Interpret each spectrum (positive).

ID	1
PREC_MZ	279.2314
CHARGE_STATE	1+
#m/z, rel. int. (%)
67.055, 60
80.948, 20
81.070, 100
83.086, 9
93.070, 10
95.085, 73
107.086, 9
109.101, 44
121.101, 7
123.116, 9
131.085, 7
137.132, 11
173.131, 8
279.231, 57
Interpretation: Ion formula C18H31O2+; adduct and structure open. Class: Fatty Acyls. Estimated probability 1.00. RT 6.3 min.
Peak formulas, by exact mass: 279.231 C18H31O2+ (precursor) | 137.132 C10H17+ | 131.085 C10H11+ | 123.116 C9H15+ | 121.101 C9H13+ | 109.101 C8H13+ | 107.086 C8H11+ | 95.085 C7H11+ | 93.070 C7H9+ | 83.086 C6H11+ | 81.070 C6H9+ | 67.055 C5H7+

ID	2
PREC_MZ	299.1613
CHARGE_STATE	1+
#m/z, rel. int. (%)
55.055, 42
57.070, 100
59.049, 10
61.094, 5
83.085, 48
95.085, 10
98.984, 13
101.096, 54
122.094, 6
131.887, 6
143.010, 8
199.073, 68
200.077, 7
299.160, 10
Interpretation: Neutral formula C12H27O6P ([M+H]+); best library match Bis(2-butoxyethyl) hydrogen phosphate, SMILES CCCCOCCOP(=O)(O)OCCOCCCC. RT 6.5 min.
Peak formulas, by exact mass: 299.160 C12H28O6P+ (precursor) | 199.073 C6H16O5P+ (*OP(=O)(O)OCCOCCCC) | 143.010 C2H8O5P+ | 101.096 C6H13O+ (*CCOCCCC) | 98.984 H4O4P+ | 83.085 C6H11+ | 59.049 C3H7O+ | 57.070 C4H9+ (*CCCC) | 55.055 C4H7+

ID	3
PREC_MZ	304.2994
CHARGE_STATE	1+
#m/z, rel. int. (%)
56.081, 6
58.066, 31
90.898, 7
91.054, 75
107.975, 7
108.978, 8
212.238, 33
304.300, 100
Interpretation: Benzododecinium, CCCCCCCCCCCC[N+](C)(C)Cc1ccccc1 or a close isomer (C21H38N, [M]+). Class: Benzene and substituted derivatives. Estimated probability 0.96. RT 6.2 min.
Peak formulas, by exact mass: 304.300 C21H38N+ (precursor) | 212.238 C14H30N+ loss of C7H8 | 91.054 C7H7+ | 58.066 C3H8N+
Candidates for C21H38N [M]+, with the chance of each: 0.96 Benzododecinium, CCCCCCCCCCCC[N+](C)(C)Cc1ccccc1 | 0.04 something else

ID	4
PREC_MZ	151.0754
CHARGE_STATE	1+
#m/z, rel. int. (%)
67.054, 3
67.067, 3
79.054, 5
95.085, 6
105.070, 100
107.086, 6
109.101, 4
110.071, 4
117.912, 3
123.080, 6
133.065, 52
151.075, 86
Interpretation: Ion C9H11O2+, likely [M+H]+ of C9H10O2; structure open. Estimated probability 0.95. RT 6.1 min.
Peak formulas, by exact mass: 151.075 C9H11O2+ (precursor) | 133.065 C9H9O+ loss of H2O | 123.080 C8H11O+ loss of CO | 107.086 C8H11+ loss of CO2 | 105.070 C8H9+ loss of CH2O2 | 95.085 C7H11+ loss of C2O2 | 79.054 C6H7+ loss of C3H4O2
Candidates for C9H10O2 [M+H]+, with the chance of each: 0.30 Hydrocinnamic acid, O=C(O)CCc1ccccc1 | 0.05 CC(=O)c1cc(C)ccc1O | 0.65 something else

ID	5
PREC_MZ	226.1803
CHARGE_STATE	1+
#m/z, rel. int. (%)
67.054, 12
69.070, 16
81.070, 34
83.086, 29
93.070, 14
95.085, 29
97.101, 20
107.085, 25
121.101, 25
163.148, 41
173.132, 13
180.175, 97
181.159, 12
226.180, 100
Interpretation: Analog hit: FA 13:1;O2 | [M+H-H2O]+ | delta -0.9840 | +HN -O. Ion formula C13H24NO2+. Reads as O replaced by NH (such as acid to amide). Treat the relationship as a lead only. RT 4.3 min.
Peak formulas, by exact mass: 226.180 C13H24NO2+ (precursor) | 181.159 C12H21O+ loss of CH3NO | 180.175 C12H22N+ loss of CH2O2 | 163.148 C12H19+ loss of CH5NO2 | 121.101 C9H13+ | 107.085 C8H11+ | 97.101 C7H13+ | 95.085 C7H11+ | 93.070 C7H9+ | 83.086 C6H11+ | 81.070 C6H9+ | 69.070 C5H9+ | 67.054 C5H7+

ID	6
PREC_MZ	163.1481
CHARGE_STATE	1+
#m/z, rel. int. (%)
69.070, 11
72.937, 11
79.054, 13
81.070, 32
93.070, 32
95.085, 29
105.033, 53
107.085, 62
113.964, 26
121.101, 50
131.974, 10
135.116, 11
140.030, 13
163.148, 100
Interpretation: Ion formula C12H19+; adduct and structure open. Possibly formed in the source. Estimated probability 0.99. RT 4.3 min.
Peak formulas, by exact mass: 163.148 C12H19+ (precursor) | 135.116 C10H15+ loss of C2H4 | 121.101 C9H13+ loss of C3H6 | 107.085 C8H11+ loss of C4H8 | 95.085 C7H11+ loss of C5H8 | 93.070 C7H9+ loss of C5H10 | 81.070 C6H9+ loss of C6H10 | 79.054 C6H7+ loss of C6H12 | 69.070 C5H9+ loss of C7H10

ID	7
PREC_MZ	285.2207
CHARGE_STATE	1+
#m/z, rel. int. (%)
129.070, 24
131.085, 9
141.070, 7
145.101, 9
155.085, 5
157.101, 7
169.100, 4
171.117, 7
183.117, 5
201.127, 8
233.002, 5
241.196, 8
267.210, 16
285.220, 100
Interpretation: Ion formula C20H29O+; adduct and structure open. Estimated probability 1.00. RT 6.6 min.
Peak formulas, by exact mass: 285.220 C20H29O+ (precursor) | 267.210 C20H27+ loss of H2O | 241.196 C18H25+ loss of C2H4O | 201.127 C14H17O+ loss of C6H12 | 183.117 C14H15+ | 171.117 C13H15+ | 169.100 C13H13+ | 157.101 C12H13+ | 155.085 C12H11+ | 145.101 C11H13+ | 141.070 C11H9+ | 131.085 C10H11+ | 129.070 C10H9+

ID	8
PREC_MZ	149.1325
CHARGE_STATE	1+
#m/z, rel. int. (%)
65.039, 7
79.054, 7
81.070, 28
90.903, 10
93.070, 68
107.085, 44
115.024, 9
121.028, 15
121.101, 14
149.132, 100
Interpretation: Ion formula C11H17+; adduct and structure open. Estimated probability 1.00. RT 4.5 min.
Peak formulas, by exact mass: 149.132 C11H17+ (precursor) | 121.101 C9H13+ loss of C2H4 | 107.085 C8H11+ loss of C3H6 | 93.070 C7H9+ loss of C4H8 | 81.070 C6H9+ loss of C5H8 | 79.054 C6H7+ loss of C5H10 | 65.039 C5H5+ loss of C6H12

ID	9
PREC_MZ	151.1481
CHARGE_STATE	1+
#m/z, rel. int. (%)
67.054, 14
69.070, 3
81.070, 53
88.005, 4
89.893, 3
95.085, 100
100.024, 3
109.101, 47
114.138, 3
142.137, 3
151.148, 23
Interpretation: Ion formula C11H19+; adduct and structure open. Estimated probability 1.00. RT 4.7 min.
Peak formulas, by exact mass: 151.148 C11H19+ (precursor) | 109.101 C8H13+ loss of C3H6 | 95.085 C7H11+ loss of C4H8 | 81.070 C6H9+ loss of C5H10 | 67.054 C5H7+ loss of C6H12

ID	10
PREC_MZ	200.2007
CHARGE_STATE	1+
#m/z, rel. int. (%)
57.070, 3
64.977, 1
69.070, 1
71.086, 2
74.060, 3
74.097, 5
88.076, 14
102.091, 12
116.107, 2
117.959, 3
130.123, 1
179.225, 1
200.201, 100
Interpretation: Ion C12H26NO+, likely [M+H]+ of C12H25NO; structure open. Class: Fatty Acyls. Estimated probability 0.98. RT 6.0 min.
Peak formulas, by exact mass: 200.201 C12H26NO+ (precursor) | 130.123 C7H16NO+ loss of C5H10 | 116.107 C6H14NO+ loss of C6H12 | 102.091 C5H12NO+ loss of C7H14 | 88.076 C4H10NO+ | 74.097 C4H12N+ | 74.060 C3H8NO+ | 71.086 C5H11+ | 69.070 C5H9+ | 57.070 C4H9+
Candidates for C12H25NO [M+H]+, with the chance of each: 0.38 Dodecanamide, CCCCCCCCCCCC(N)=O | 0.06 N,N-Dimethyldecanamide, CCCCCCCCCC(=O)N(C)C | 0.56 something else

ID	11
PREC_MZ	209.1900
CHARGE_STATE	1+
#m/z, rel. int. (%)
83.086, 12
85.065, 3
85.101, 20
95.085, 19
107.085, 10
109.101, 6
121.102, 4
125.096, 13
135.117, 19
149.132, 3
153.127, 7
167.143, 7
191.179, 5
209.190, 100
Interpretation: Ion formula C14H25O+; adduct and structure open. Estimated probability 1.00. RT 5.3 min.
Peak formulas, by exact mass: 209.190 C14H25O+ (precursor) | 191.179 C14H23+ loss of H2O | 167.143 C11H19O+ loss of C3H6 | 153.127 C10H17O+ loss of C4H8 | 149.132 C11H17+ loss of C3H8O | 135.117 C10H15+ loss of C4H10O | 125.096 C8H13O+ loss of C6H12 | 121.102 C9H13+ loss of C5H12O | 109.101 C8H13+ | 107.085 C8H11+ | 95.085 C7H11+ | 85.101 C6H13+ | 85.065 C5H9O+ | 83.086 C6H11+
Candidates for C14H26O2 [M+H-H2O]+, with the chance of each: 0.21 2,4,7,9-Tetramethyl-5-decyne-4,7-diol, CC(C)CC(C)(O)C#CC(C)(O)CC(C)C | 0.79 something else

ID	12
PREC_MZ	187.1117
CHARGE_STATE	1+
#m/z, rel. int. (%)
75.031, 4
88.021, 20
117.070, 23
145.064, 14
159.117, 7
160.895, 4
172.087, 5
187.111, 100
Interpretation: Ion formula C13H15O+; adduct and structure open. Estimated probability 0.99. RT 6.1 min.
Peak formulas, by exact mass: 187.111 C13H15O+ (precursor) | 159.117 C12H15+ loss of CO | 145.064 C10H9O+ loss of C3H6 | 117.070 C9H9+ loss of C4H6O

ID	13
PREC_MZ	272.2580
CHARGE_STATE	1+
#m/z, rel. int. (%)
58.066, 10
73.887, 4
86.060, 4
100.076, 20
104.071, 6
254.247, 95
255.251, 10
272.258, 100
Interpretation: Ion C16H34NO2+, likely [M+H]+ of C16H33NO2; structure open. Estimated probability 0.80. RT 5.1 min.
Peak formulas, by exact mass: 272.258 C16H34NO2+ (precursor) | 254.247 C16H32NO+ loss of H2O | 104.071 C4H10NO2+ | 100.076 C5H10NO+ | 86.060 C4H8NO+ | 58.066 C3H8N+
Candidates for C16H33NO2 [M+H]+, with the chance of each: 0.11 CCCCCCCCCCCCN1CCOC(O)C1 (in silico) | 0.89 something else

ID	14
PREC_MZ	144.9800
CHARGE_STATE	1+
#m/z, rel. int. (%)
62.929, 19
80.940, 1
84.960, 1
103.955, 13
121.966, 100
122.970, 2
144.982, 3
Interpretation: Not annotated. RT 6.9 min.

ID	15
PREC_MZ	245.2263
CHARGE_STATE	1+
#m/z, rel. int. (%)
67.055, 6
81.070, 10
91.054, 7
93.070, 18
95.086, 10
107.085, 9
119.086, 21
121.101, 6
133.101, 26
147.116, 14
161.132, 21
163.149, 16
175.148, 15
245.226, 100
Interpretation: Ion formula C18H29+; adduct and structure open. Estimated probability 1.00. RT 6.5 min.
Peak formulas, by exact mass: 245.226 C18H29+ (precursor) | 175.148 C13H19+ loss of C5H10 | 163.149 C12H19+ loss of C6H10 | 161.132 C12H17+ loss of C6H12 | 147.116 C11H15+ loss of C7H14 | 133.101 C10H13+ | 121.101 C9H13+ | 119.086 C9H11+ | 107.085 C8H11+ | 95.086 C7H11+ | 93.070 C7H9+ | 91.054 C7H7+ | 81.070 C6H9+ | 67.055 C5H7+

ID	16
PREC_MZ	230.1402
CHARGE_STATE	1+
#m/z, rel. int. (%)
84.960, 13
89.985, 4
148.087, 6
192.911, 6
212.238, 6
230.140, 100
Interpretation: Unknown. RT 5.1 min.

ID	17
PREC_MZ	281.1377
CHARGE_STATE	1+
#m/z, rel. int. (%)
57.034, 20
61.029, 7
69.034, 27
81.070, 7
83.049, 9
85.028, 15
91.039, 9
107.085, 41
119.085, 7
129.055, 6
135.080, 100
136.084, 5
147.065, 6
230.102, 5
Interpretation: Ion formula C15H21O5+; adduct and structure open. Estimated probability 1.00. RT 5.5 min.
Peak formulas, by exact mass: 147.065 C6H11O4+ | 135.080 C9H11O+ | 129.055 C6H9O3+ | 119.085 C9H11+ | 107.085 C8H11+ | 91.039 C3H7O3+ | 85.028 C4H5O2+ | 83.049 C5H7O+ | 81.070 C6H9+ | 69.034 C4H5O+ | 61.029 C2H5O2+ | 57.034 C3H5O+
Candidates for C15H22O6 [M+H-H2O]+, with the chance of each: 0.27 Cc1ccc(C2OC(CO)C(O)C(C(O)CO)O2)cc1C | 0.09 Cc1ccc(C2OCC(O)C(C(O)C(O)CO)O2)cc1C | 0.07 Cc1ccc(C2OCC(O)C(C(O)C(O)CO)O2)c(C)c1 | 0.57 something else

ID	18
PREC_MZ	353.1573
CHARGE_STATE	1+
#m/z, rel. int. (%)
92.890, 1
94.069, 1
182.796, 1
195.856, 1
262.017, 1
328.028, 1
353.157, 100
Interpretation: Unassigned. RT 4.3 min.

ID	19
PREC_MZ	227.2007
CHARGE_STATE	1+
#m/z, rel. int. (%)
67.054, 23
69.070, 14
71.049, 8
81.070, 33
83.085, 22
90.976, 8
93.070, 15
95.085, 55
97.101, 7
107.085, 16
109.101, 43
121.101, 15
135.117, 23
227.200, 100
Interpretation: Ion C14H27O2+, likely [M+H]+ of C14H26O2; structure open. Estimated probability 0.90. RT 5.8 min.
Peak formulas, by exact mass: 227.200 C14H27O2+ (precursor) | 121.101 C9H13+ | 109.101 C8H13+ | 107.085 C8H11+ | 97.101 C7H13+ | 95.085 C7H11+ | 93.070 C7H9+ | 83.085 C6H11+ | 81.070 C6H9+ | 71.049 C4H7O+ | 69.070 C5H9+ | 67.054 C5H7+
Candidates for C14H26O2 [M+H]+, with the chance of each: 0.06 oxacyclopentadecan-8-one, O=C1CCCCCCCOCCCCCC1 | 0.05 14-hydroxytetradec-9-en-2-one, CC(=O)CCCCCCC=CCCCCO | 0.04 tetradeca-5,9-diene-1,14-diol, OCCCCC=CCCC=CCCCCO | 0.85 something else

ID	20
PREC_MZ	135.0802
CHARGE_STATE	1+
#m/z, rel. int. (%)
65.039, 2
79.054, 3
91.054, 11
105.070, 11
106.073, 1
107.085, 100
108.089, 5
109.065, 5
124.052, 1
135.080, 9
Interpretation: Ion formula C9H11O+; adduct and structure open. Class: Benzene and substituted derivatives. Estimated probability 1.00. RT 5.5 min.
Peak formulas, by exact mass: 135.080 C9H11O+ (precursor) | 109.065 C7H9O+ loss of C2H2 | 107.085 C8H11+ loss of CO | 105.070 C8H9+ loss of CH2O | 91.054 C7H7+ loss of C2H4O

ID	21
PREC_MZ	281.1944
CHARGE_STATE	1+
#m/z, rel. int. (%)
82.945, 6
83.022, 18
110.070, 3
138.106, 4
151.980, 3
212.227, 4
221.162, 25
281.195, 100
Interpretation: Unassigned. RT 4.5 min.

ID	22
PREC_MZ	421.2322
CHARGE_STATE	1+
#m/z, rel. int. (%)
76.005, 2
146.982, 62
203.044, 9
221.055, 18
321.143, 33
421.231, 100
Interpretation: Ion C18H39NaO7P+, likely [M+Na]+ of C18H39O7P; structure open. Class: Organic phosphoric acids and derivatives. Estimated probability 1.00. RT 6.5 min.
Peak formulas, by exact mass: 421.231 C18H39NaO7P+ (precursor) | 321.143 C12H27NaO6P+ | 221.055 C6H15NaO5P+ | 203.044 C6H13NaO4P+ | 146.982 C2H5NaO4P+
Candidates for C18H39O7P [M+Na]+, with the chance of each: 0.17 Tri(butoxyethyl)phosphate, CCCCOCCOP(=O)(OCCOCCCC)OCCOCCCC | 0.83 something else

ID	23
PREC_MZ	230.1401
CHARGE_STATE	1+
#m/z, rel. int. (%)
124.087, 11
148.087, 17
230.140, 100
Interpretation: Ion formula C12H16N5+; adduct and structure open. Estimated probability 0.91. RT 6.1 min.
Peak formulas, by exact mass: 230.140 C12H16N5+ (precursor) | 148.087 C8H10N3+ loss of C4H6N2 | 124.087 C6H10N3+

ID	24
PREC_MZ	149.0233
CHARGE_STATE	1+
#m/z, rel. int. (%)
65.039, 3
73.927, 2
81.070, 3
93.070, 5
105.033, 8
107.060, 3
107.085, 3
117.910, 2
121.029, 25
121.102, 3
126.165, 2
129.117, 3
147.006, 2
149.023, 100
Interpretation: Ion formula C8H5O3+; adduct and structure open. Estimated probability 0.95. RT 6.0 min.
Peak formulas, by exact mass: 149.023 C8H5O3+ (precursor) | 121.029 C7H5O2+ loss of CO | 105.033 C7H5O+ loss of CO2 | 65.039 C5H5+ loss of C3O3

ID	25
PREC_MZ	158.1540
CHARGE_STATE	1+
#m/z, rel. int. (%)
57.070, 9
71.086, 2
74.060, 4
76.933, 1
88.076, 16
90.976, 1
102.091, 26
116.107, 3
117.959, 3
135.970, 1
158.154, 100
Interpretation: Ion C9H20NO+, likely [M+H]+ of C9H19NO; structure open. Estimated probability 0.99. RT 4.6 min.
Peak formulas, by exact mass: 158.154 C9H20NO+ (precursor) | 116.107 C6H14NO+ loss of C3H6 | 102.091 C5H12NO+ loss of C4H8 | 88.076 C4H10NO+ loss of C5H10 | 74.060 C3H8NO+ loss of C6H12 | 71.086 C5H11+ loss of C4H9NO | 57.070 C4H9+

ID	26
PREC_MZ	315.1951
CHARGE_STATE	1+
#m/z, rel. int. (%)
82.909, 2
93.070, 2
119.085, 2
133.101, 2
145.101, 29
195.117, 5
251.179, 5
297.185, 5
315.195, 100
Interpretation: Ion formula C20H27O3+; adduct and structure open. Estimated probability 1.00. RT 4.4 min.
Peak formulas, by exact mass: 315.195 C20H27O3+ (precursor) | 297.185 C20H25O2+ loss of H2O | 251.179 C19H23+ loss of CH2O2 + H2O | 195.117 C15H15+ | 145.101 C11H13+ | 133.101 C10H13+ | 119.085 C9H11+ | 93.070 C7H9+

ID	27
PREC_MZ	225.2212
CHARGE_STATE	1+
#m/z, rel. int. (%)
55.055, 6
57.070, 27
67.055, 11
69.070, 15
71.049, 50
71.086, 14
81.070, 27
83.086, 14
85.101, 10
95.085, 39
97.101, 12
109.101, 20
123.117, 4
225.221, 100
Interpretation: Ion formula C15H29O+; adduct and structure open. Estimated probability 1.00. RT 6.9 min.
Peak formulas, by exact mass: 225.221 C15H29O+ (precursor) | 123.117 C9H15+ | 109.101 C8H13+ | 97.101 C7H13+ | 95.085 C7H11+ | 85.101 C6H13+ | 83.086 C6H11+ | 81.070 C6H9+ | 71.086 C5H11+ | 71.049 C4H7O+ | 69.070 C5H9+ | 67.055 C5H7+ | 57.070 C4H9+ | 55.055 C4H7+

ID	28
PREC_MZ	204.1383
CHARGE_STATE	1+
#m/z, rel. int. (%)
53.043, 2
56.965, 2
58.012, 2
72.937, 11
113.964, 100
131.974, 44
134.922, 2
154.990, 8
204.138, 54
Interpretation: No confident match or formula. RT 6.2 min.

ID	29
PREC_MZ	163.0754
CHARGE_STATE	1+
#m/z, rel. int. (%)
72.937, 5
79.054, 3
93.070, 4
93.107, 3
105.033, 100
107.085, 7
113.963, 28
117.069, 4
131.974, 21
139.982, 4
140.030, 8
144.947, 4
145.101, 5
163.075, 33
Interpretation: Ion formula C10H11O2+; adduct and structure open. Estimated probability 0.94. RT 4.2 min.
Peak formulas, by exact mass: 163.075 C10H11O2+ (precursor) | 107.085 C8H11+ loss of C2O2 | 105.033 C7H5O+ loss of C3H6O
Candidates, with the chance of each: 0.05 3-hydroxypropyl benzoate, O=C(OCCCO)c1ccccc1 as [M+H-H2O]+ | 0.05 Benzoylacetone, CC(=O)CC(=O)c1ccccc1 as [M+H]+ | 0.04 Allyl benzoate, C=CCOC(=O)c1ccccc1 as [M+H]+ | 0.86 something else

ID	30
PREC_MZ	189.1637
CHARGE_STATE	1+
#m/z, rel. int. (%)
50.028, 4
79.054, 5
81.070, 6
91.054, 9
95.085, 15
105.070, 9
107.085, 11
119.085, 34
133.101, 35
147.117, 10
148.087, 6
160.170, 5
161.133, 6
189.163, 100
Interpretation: Ion formula C14H21+; adduct and structure open. Estimated probability 1.00. RT 4.6 min.
Peak formulas, by exact mass: 189.163 C14H21+ (precursor) | 161.133 C12H17+ loss of C2H4 | 147.117 C11H15+ loss of C3H6 | 133.101 C10H13+ loss of C4H8 | 119.085 C9H11+ loss of C5H10 | 107.085 C8H11+ loss of C6H10 | 105.070 C8H9+ loss of C6H12 | 95.085 C7H11+ loss of C7H10 | 91.054 C7H7+ loss of C7H14 | 81.070 C6H9+ | 79.054 C6H7+
Candidates for C14H22O [M+H-H2O]+, with the chance of each: 0.06 C=C(C)C1CCC2(C)CCC(O)C=C2C1 | 0.03 CC1=CC2(C=CC(C)O2)C(C(C)C)CC1 | 0.03 7,7-dimethyl-6-methylidenetricyclo[6.2.1.01,5]undecan-3-ol, C=C1C2CC(O)CC23CCC(C3)C1(C)C | 0.88 something else

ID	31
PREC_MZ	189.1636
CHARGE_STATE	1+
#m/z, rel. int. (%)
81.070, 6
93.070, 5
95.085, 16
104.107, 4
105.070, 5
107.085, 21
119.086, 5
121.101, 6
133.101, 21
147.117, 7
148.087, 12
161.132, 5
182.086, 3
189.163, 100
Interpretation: Ion formula C14H21+; adduct and structure open. Estimated probability 1.00. RT 5.5 min.
Peak formulas, by exact mass: 189.163 C14H21+ (precursor) | 161.132 C12H17+ loss of C2H4 | 147.117 C11H15+ loss of C3H6 | 133.101 C10H13+ loss of C4H8 | 121.101 C9H13+ loss of C5H8 | 119.086 C9H11+ loss of C5H10 | 107.085 C8H11+ loss of C6H10 | 105.070 C8H9+ loss of C6H12 | 95.085 C7H11+ loss of C7H10 | 93.070 C7H9+ loss of C7H12 | 81.070 C6H9+

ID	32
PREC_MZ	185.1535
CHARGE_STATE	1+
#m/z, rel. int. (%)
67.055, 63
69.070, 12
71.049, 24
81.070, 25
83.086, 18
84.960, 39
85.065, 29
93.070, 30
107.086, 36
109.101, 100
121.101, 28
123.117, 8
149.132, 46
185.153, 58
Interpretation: Ion formula C11H21O2+; adduct and structure open. Estimated probability 1.00. RT 4.3 min.
Peak formulas, by exact mass: 185.153 C11H21O2+ (precursor) | 149.132 C11H17+ loss of 2 H2O | 123.117 C9H15+ loss of C2H6O2 | 121.101 C9H13+ loss of C2H8O2 | 109.101 C8H13+ loss of C3H8O2 | 107.086 C8H11+ loss of C3H10O2 | 93.070 C7H9+ loss of C4H12O2 | 85.065 C5H9O+ | 83.086 C6H11+ | 81.070 C6H9+ | 71.049 C4H7O+ | 69.070 C5H9+ | 67.055 C5H7+
Candidates, with the chance of each: 0.11 undecane-2,10-dione, CC(=O)CCCCCCCC(C)=O as [M+H]+ | 0.04 4,6-dihydroxy-9-methyldecan-2-one, CC(=O)CC(O)CC(O)CCC(C)C as [M+H-H2O]+ | 0.85 something else

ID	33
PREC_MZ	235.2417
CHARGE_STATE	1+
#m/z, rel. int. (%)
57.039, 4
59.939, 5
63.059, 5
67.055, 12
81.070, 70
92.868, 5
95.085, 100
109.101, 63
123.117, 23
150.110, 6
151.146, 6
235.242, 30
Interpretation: Ion formula C17H31+; adduct and structure open. Estimated probability 1.00. RT 7.0 min.
Peak formulas, by exact mass: 235.242 C17H31+ (precursor) | 123.117 C9H15+ | 109.101 C8H13+ | 95.085 C7H11+ | 81.070 C6H9+ | 67.055 C5H7+
Candidates, with the chance of each: 0.13 heptadeca-8,10-dien-7-ol, CCCCCCC=CC=CC(O)CCCCCC as [M+H-H2O]+ | 0.13 heptadeca-9,11-dien-8-ol, CCCCCC=CC=CC(O)CCCCCCC as [M+H-H2O]+ | 0.13 heptadeca-7,9-dien-6-ol, CCCCCCCC=CC=CC(O)CCCCC as [M+H-H2O]+ | 0.08 3Z,6Z,9Z-Heptadecatriene, CCC=CCC=CCC=CCCCCCCC as [M+H]+ | 0.53 something else

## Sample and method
Sample origin: Mus musculus
Acquired on: Q Exactive
Preparation in this study: Plasma extracted with 80% methanol, lyophilized, resuspended in 50% methanol; 5 µL injected on C18 reverse-phase UHPLC, Q Exactive, positive mode, data-dependent MS/MS.
Method: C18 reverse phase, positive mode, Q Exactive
Time: day 64
Material: blood plasma
Social defeat: no (home cage control)
Latitude and longitude as deposited: 40.10 N, 107.25 W
Treatment: vehicle (borate-buffered saline)
Strain: C57BL/6N
Setting: normal light:dark cycle
Dataset: ONR Primary - plasma
MassIVE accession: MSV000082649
